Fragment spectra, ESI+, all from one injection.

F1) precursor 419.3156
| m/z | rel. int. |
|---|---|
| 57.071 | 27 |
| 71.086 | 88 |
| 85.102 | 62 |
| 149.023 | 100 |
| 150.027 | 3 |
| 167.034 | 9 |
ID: Ion formula C26H43O4+; adduct and structure open. Likely class: Benzene and substituted derivatives. RT = 19.8 min.
Assigned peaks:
- 167.034: C8H7O4+
- 149.023: C8H5O3+
- 85.102: C6H13+
- 71.086: C5H11+
- 57.071: C4H9+

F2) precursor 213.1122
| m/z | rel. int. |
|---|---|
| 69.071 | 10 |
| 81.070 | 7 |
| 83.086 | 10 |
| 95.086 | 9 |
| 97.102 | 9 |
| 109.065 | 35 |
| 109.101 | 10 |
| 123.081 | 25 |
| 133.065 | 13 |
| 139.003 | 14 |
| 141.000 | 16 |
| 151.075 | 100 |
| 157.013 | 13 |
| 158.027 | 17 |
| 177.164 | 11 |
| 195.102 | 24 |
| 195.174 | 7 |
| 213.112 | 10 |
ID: Ion C11H17O4+, likely [M+H]+ of C11H16O4; structure open. RT = 18.5 min.
Assigned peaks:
- 213.112: C11H17O4+ precursor
- 195.102: C11H15O3+ (loss of H2O)
- 151.075: C9H11O2+ (loss of C2H6O2)
- 133.065: C9H9O+ (loss of C2H8O3)
- 123.081: C8H11O+ (loss of C3H6O3)
- 109.101: C8H13+ (loss of C3H4O4)
- 109.065: C7H9O+ (loss of C4H8O3)
- 97.102: C7H13+ (loss of C4H4O4)
- 95.086: C7H11+ (loss of C4H6O4)
- 83.086: C6H11+ (loss of C5H6O4)
- 81.070: C6H9+ (loss of C5H8O4)
- 69.071: C5H9+ (loss of C6H8O4)

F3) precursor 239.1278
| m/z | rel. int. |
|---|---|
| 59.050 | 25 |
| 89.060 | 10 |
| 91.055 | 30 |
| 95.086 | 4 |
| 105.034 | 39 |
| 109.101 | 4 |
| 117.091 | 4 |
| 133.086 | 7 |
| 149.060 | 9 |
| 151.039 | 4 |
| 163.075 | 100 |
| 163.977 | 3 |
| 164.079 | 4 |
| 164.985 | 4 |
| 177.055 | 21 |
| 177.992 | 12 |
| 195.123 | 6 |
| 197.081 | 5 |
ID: Ion C13H19O4+, likely [M+H]+ of C13H18O4; structure open. Likely class: Benzene and substituted derivatives. RT = 19.3 min.
Assigned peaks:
- 197.081: C10H13O4+ (loss of C3H6)
- 177.055: C10H9O3+ (loss of C3H10O)
- 163.075: C10H11O2+ (loss of C3H8O2)
- 149.060: C9H9O2+ (loss of C4H10O2)
- 133.086: C6H13O3+ (loss of C7H6O)
- 117.091: C6H13O2+ (loss of C7H6O2)
- 105.034: C7H5O+ (loss of C6H14O3)
- 91.055: C7H7+ (loss of C6H12O4)
- 89.060: C4H9O2+ (loss of C9H10O2)
- 59.050: C3H7O+ (loss of C10H12O3)

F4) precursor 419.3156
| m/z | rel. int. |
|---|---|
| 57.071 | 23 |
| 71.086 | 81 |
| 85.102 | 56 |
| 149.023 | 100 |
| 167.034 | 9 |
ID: Ion formula C26H43O4+; adduct and structure open. Likely class: Benzene and substituted derivatives. RT = 19.5 min.
Assigned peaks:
- 167.034: C8H7O4+
- 149.023: C8H5O3+
- 85.102: C6H13+
- 71.086: C5H11+
- 57.071: C4H9+

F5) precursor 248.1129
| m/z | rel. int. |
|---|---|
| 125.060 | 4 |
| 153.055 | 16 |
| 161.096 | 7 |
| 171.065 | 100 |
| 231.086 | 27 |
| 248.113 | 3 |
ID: Ion C10H18NO6+, likely [M+NH4]+ of C10H14O6; structure open. RT = 19.7 min.
Assigned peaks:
- 248.113: C10H18NO6+ precursor
- 231.086: C10H15O6+ (loss of NH3)
- 171.065: C8H11O4+ (loss of C2H7NO2)
- 153.055: C8H9O3+ (loss of C2H9NO3)
Chance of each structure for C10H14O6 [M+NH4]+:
- Protulactone A, CC(=O)OC(C)C1OC2CC(=O)OC2C1O (11%)
- not listed (89%)

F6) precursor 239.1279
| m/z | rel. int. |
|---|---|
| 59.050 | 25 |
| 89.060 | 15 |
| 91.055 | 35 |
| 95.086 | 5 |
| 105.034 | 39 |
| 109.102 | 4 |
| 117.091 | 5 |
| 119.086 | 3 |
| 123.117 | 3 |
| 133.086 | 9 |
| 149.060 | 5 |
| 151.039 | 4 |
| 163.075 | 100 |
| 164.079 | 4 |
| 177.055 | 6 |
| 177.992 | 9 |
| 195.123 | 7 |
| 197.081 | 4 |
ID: Ion C13H19O4+, likely [M+H]+ of C13H18O4; structure open. Likely class: Benzene and substituted derivatives. RT = 18.4 min.
Assigned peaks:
- 197.081: C10H13O4+ (loss of C3H6)
- 177.055: C10H9O3+ (loss of C3H10O)
- 163.075: C10H11O2+ (loss of C3H8O2)
- 149.060: C9H9O2+ (loss of C4H10O2)
- 133.086: C6H13O3+ (loss of C7H6O)
- 117.091: C6H13O2+ (loss of C7H6O2)
- 105.034: C7H5O+ (loss of C6H14O3)
- 95.086: C7H11+ (loss of C6H8O4)
- 91.055: C7H7+ (loss of C6H12O4)
- 89.060: C4H9O2+ (loss of C9H10O2)
- 59.050: C3H7O+ (loss of C10H12O3)

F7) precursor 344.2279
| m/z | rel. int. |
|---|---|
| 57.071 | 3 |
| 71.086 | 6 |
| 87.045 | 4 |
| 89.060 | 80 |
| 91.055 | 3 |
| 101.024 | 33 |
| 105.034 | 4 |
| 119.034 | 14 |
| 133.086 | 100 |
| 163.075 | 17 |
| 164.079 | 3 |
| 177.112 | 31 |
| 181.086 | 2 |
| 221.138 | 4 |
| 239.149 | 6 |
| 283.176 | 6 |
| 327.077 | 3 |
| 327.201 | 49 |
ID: heptaethylene glycol, OCCOCCOCCOCCOCCOCCOCCO; C14H30O8, [M+NH4]+. No standard was run. Likely class: Organooxygen compounds. RT = 19.6 min.
Assigned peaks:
- 327.201: C14H31O8+ (loss of NH3)
- 283.176: C12H27O7+ (loss of C2H7NO)
- 239.149: C10H23O6+ (loss of C4H11NO2)
- 177.112: C8H17O4+ (loss of C6H17NO4)
- 163.075: C10H11O2+ (loss of C4H23NO6)
- 133.086: C6H13O3+
- 119.034: C4H7O4+
- 105.034: C7H5O+
- 101.024: C4H5O3+
- 89.060: C4H9O2+
- 71.086: C5H11+
Chance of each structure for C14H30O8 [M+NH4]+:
- heptaethylene glycol, OCCOCCOCCOCCOCCOCCOCCO (93%)
- not listed (7%)

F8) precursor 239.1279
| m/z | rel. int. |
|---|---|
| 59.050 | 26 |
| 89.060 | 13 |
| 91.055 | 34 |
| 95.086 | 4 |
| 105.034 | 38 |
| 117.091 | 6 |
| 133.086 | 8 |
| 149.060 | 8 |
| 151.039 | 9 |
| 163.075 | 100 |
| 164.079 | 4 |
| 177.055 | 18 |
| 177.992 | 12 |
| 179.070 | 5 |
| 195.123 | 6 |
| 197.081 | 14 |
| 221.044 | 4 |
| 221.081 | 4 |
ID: Ion C13H19O4+, likely [M+H]+ of C13H18O4; structure open. Likely class: Benzene and substituted derivatives. RT = 19.0 min.
Assigned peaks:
- 197.081: C10H13O4+ (loss of C3H6)
- 179.070: C10H11O3+ (loss of C3H8O)
- 177.055: C10H9O3+ (loss of C3H10O)
- 163.075: C10H11O2+ (loss of C3H8O2)
- 151.039: C8H7O3+ (loss of C5H12O)
- 149.060: C9H9O2+ (loss of C4H10O2)
- 133.086: C6H13O3+ (loss of C7H6O)
- 117.091: C6H13O2+ (loss of C7H6O2)
- 105.034: C7H5O+ (loss of C6H14O3)
- 95.086: C7H11+ (loss of C6H8O4)
- 91.055: C7H7+ (loss of C6H12O4)
- 89.060: C4H9O2+ (loss of C9H10O2)
- 59.050: C3H7O+ (loss of C10H12O3)

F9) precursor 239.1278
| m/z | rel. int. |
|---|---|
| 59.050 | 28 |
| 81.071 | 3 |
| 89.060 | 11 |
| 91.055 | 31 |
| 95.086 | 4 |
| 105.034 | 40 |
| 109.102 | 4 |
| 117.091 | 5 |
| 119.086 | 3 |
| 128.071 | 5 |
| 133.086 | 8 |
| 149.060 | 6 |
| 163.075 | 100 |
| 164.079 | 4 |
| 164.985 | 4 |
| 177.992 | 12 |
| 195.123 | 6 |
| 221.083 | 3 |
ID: Ion C13H19O4+, likely [M+H]+ of C13H18O4; structure open. Likely class: Benzene and substituted derivatives. RT = 19.8 min.
Assigned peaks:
- 163.075: C10H11O2+ (loss of C3H8O2)
- 149.060: C9H9O2+ (loss of C4H10O2)
- 133.086: C6H13O3+ (loss of C7H6O)
- 117.091: C6H13O2+ (loss of C7H6O2)
- 105.034: C7H5O+ (loss of C6H14O3)
- 95.086: C7H11+ (loss of C6H8O4)
- 91.055: C7H7+ (loss of C6H12O4)
- 89.060: C4H9O2+ (loss of C9H10O2)
- 59.050: C3H7O+ (loss of C10H12O3)

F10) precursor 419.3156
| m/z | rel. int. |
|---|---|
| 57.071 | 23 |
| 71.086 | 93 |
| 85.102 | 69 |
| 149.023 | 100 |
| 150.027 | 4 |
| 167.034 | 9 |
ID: Ion formula C26H43O4+; adduct and structure open. Likely class: Benzene and substituted derivatives. RT = 18.1 min.
Assigned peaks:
- 167.034: C8H7O4+
- 149.023: C8H5O3+
- 85.102: C6H13+
- 71.086: C5H11+
- 57.071: C4H9+

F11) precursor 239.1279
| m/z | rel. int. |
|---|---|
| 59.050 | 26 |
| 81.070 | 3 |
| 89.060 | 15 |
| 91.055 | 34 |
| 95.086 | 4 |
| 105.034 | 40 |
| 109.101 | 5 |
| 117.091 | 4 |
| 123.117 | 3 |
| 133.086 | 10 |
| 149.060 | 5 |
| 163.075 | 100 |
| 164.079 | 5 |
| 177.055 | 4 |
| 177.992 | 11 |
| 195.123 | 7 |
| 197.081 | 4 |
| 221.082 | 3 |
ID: Ion C13H19O4+, likely [M+H]+ of C13H18O4; structure open. Likely class: Benzene and substituted derivatives. RT = 18.2 min.
Assigned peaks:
- 163.075: C10H11O2+ (loss of C3H8O2)
- 149.060: C9H9O2+ (loss of C4H10O2)
- 133.086: C6H13O3+ (loss of C7H6O)
- 109.101: C8H13+ (loss of C5H6O4)
- 105.034: C7H5O+ (loss of C6H14O3)
- 95.086: C7H11+ (loss of C6H8O4)
- 91.055: C7H7+ (loss of C6H12O4)
- 89.060: C4H9O2+ (loss of C9H10O2)
- 59.050: C3H7O+ (loss of C10H12O3)

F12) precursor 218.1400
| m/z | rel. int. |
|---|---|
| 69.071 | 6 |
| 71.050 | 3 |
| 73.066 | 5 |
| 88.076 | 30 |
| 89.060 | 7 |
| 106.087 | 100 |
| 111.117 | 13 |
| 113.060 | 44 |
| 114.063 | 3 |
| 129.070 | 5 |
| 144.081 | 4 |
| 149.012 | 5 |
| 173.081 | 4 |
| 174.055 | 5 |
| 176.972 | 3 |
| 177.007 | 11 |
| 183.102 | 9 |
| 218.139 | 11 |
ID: Ion formula C10H20NO4+; adduct and structure open. RT = 18.9 min.
Assigned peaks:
- 218.139: C10H20NO4+ precursor
- 183.102: C10H15O3+ (loss of H2O + NH3)
- 129.070: C10H9+ (loss of H11NO4)
- 113.060: C6H9O2+ (loss of C4H11NO2)
- 111.117: C8H15+ (loss of C2H5NO4)
- 106.087: C4H12NO2+ (loss of C6H8O2)
- 89.060: C4H9O2+ (loss of C6H11NO2)
- 88.076: C4H10NO+ (loss of C6H10O3)
- 73.066: C4H9O+ (loss of C6H11NO3)
- 69.071: C5H9+ (loss of C5H11NO4)

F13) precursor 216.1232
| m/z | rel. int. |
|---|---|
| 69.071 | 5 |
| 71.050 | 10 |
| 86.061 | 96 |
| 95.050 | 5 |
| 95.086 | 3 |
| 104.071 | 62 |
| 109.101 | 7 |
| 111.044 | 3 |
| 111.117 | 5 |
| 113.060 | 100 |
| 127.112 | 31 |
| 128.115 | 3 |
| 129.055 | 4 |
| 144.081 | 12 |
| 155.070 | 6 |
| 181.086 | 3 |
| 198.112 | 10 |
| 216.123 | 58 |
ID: Ion formula C10H18NO4+; adduct and structure open. Likely class: Carboxylic acids and derivatives. RT = 19.8 min.
Assigned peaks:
- 216.123: C10H18NO4+ precursor
- 198.112: C10H16NO3+ (loss of H2O)
- 155.070: C8H11O3+ (loss of C2H7NO)
- 144.081: C10H10N+ (loss of H8O4)
- 129.055: C6H9O3+ (loss of C4H9NO)
- 127.112: C8H15O+ (loss of C2H3NO3)
- 113.060: C6H9O2+ (loss of C4H9NO2)
- 111.117: C8H15+ (loss of C2H3NO4)
- 109.101: C8H13+ (loss of C2H5NO4)
- 104.071: C4H10NO2+ (loss of C6H8O2)
- 95.050: C6H7O+ (loss of C4H11NO3)
- 86.061: C4H8NO+ (loss of C6H10O3)
- 71.050: C4H7O+ (loss of C6H11NO3)
- 69.071: C5H9+ (loss of C5H9NO4)

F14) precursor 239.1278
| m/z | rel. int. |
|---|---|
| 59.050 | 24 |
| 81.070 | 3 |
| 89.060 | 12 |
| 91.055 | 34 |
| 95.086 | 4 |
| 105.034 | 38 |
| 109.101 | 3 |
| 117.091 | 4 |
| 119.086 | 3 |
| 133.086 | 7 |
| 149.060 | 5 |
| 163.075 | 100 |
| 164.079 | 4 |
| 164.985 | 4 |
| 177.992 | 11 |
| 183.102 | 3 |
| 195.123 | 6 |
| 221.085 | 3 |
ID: Ion C13H19O4+, likely [M+H]+ of C13H18O4; structure open. Likely class: Benzene and substituted derivatives. RT = 17.6 min.
Assigned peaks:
- 163.075: C10H11O2+ (loss of C3H8O2)
- 149.060: C9H9O2+ (loss of C4H10O2)
- 133.086: C6H13O3+ (loss of C7H6O)
- 117.091: C6H13O2+ (loss of C7H6O2)
- 105.034: C7H5O+ (loss of C6H14O3)
- 91.055: C7H7+ (loss of C6H12O4)
- 89.060: C4H9O2+ (loss of C9H10O2)
- 59.050: C3H7O+ (loss of C10H12O3)

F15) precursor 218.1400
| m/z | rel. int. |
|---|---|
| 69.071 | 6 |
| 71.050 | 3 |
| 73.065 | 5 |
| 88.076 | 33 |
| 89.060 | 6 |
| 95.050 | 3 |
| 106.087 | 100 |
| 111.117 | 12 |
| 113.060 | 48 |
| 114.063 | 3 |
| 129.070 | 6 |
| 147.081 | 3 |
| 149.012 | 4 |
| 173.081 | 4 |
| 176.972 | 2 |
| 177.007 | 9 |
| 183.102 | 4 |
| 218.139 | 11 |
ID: Ion formula C10H20NO4+; adduct and structure open. RT = 18.4 min.
Assigned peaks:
- 218.139: C10H20NO4+ precursor
- 183.102: C10H15O3+ (loss of H2O + NH3)
- 129.070: C10H9+ (loss of H11NO4)
- 113.060: C6H9O2+ (loss of C4H11NO2)
- 111.117: C8H15+ (loss of C2H5NO4)
- 106.087: C4H12NO2+ (loss of C6H8O2)
- 89.060: C4H9O2+ (loss of C6H11NO2)
- 88.076: C4H10NO+ (loss of C6H10O3)
- 73.065: C4H9O+ (loss of C6H11NO3)
- 69.071: C5H9+ (loss of C5H11NO4)

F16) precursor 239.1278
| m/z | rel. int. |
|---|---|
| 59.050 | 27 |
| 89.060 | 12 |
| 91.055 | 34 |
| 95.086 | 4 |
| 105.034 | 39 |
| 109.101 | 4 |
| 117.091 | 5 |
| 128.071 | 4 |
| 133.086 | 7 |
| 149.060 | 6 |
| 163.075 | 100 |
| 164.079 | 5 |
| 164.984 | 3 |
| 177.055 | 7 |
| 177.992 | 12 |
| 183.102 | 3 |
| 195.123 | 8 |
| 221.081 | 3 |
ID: Ion C13H19O4+, likely [M+H]+ of C13H18O4; structure open. Likely class: Benzene and substituted derivatives. RT = 19.5 min.
Assigned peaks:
- 177.055: C10H9O3+ (loss of C3H10O)
- 163.075: C10H11O2+ (loss of C3H8O2)
- 149.060: C9H9O2+ (loss of C4H10O2)
- 133.086: C6H13O3+ (loss of C7H6O)
- 117.091: C6H13O2+ (loss of C7H6O2)
- 105.034: C7H5O+ (loss of C6H14O3)
- 91.055: C7H7+ (loss of C6H12O4)
- 89.060: C4H9O2+ (loss of C9H10O2)
- 59.050: C3H7O+ (loss of C10H12O3)

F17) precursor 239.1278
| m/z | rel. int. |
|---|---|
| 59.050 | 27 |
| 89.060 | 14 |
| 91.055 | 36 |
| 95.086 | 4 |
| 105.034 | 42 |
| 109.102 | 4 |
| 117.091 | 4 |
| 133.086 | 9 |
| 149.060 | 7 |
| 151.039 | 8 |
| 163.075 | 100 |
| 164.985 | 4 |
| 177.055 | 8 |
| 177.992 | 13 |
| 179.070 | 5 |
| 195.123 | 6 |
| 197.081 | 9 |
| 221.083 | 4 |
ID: Ion C13H19O4+, likely [M+H]+ of C13H18O4; structure open. Likely class: Benzene and substituted derivatives. RT = 18.7 min.
Assigned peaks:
- 197.081: C10H13O4+ (loss of C3H6)
- 179.070: C10H11O3+ (loss of C3H8O)
- 177.055: C10H9O3+ (loss of C3H10O)
- 163.075: C10H11O2+ (loss of C3H8O2)
- 151.039: C8H7O3+ (loss of C5H12O)
- 149.060: C9H9O2+ (loss of C4H10O2)
- 133.086: C6H13O3+ (loss of C7H6O)
- 117.091: C6H13O2+ (loss of C7H6O2)
- 109.102: C8H13+ (loss of C5H6O4)
- 105.034: C7H5O+ (loss of C6H14O3)
- 95.086: C7H11+ (loss of C6H8O4)
- 91.055: C7H7+ (loss of C6H12O4)
- 89.060: C4H9O2+ (loss of C9H10O2)
- 59.050: C3H7O+ (loss of C10H12O3)

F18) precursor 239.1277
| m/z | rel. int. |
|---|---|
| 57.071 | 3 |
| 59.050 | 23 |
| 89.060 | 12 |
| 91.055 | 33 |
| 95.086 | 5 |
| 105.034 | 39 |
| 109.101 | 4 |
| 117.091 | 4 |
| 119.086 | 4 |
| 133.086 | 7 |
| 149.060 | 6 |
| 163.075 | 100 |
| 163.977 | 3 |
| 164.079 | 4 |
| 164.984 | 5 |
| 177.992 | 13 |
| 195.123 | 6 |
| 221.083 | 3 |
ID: Ion C13H19O4+, likely [M+H]+ of C13H18O4; structure open. Likely class: Benzene and substituted derivatives. RT = 17.3 min.
Assigned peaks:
- 163.075: C10H11O2+ (loss of C3H8O2)
- 149.060: C9H9O2+ (loss of C4H10O2)
- 133.086: C6H13O3+ (loss of C7H6O)
- 105.034: C7H5O+ (loss of C6H14O3)
- 95.086: C7H11+ (loss of C6H8O4)
- 91.055: C7H7+ (loss of C6H12O4)
- 89.060: C4H9O2+ (loss of C9H10O2)
- 59.050: C3H7O+ (loss of C10H12O3)

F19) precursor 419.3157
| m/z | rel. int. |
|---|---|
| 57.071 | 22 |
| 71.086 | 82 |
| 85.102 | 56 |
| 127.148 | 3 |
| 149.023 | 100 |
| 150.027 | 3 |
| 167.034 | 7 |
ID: Ion formula C26H43O4+; adduct and structure open. Likely class: Benzene and substituted derivatives. RT = 18.6 min.
Assigned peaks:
- 167.034: C8H7O4+
- 149.023: C8H5O3+
- 85.102: C6H13+
- 71.086: C5H11+
- 57.071: C4H9+

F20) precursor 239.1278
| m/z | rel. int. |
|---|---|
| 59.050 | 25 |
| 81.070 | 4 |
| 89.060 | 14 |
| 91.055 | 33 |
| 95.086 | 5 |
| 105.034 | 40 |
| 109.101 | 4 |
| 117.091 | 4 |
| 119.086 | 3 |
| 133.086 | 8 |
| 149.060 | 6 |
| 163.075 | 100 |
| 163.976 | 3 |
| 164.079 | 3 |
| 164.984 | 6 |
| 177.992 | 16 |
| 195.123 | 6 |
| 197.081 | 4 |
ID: Ion C13H19O4+, likely [M+H]+ of C13H18O4; structure open. Likely class: Benzene and substituted derivatives. RT = 17.9 min.
Assigned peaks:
- 163.075: C10H11O2+ (loss of C3H8O2)
- 149.060: C9H9O2+ (loss of C4H10O2)
- 133.086: C6H13O3+ (loss of C7H6O)
- 105.034: C7H5O+ (loss of C6H14O3)
- 95.086: C7H11+ (loss of C6H8O4)
- 91.055: C7H7+ (loss of C6H12O4)
- 89.060: C4H9O2+ (loss of C9H10O2)
- 59.050: C3H7O+ (loss of C10H12O3)

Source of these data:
Source: Aspergillus nidulans
Acquired on: Q Exactive
Preparation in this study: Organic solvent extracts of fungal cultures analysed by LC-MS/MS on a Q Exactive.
This injection: extract: organic solvent extract; genotype: wild type; strain: FGSC A4
Title: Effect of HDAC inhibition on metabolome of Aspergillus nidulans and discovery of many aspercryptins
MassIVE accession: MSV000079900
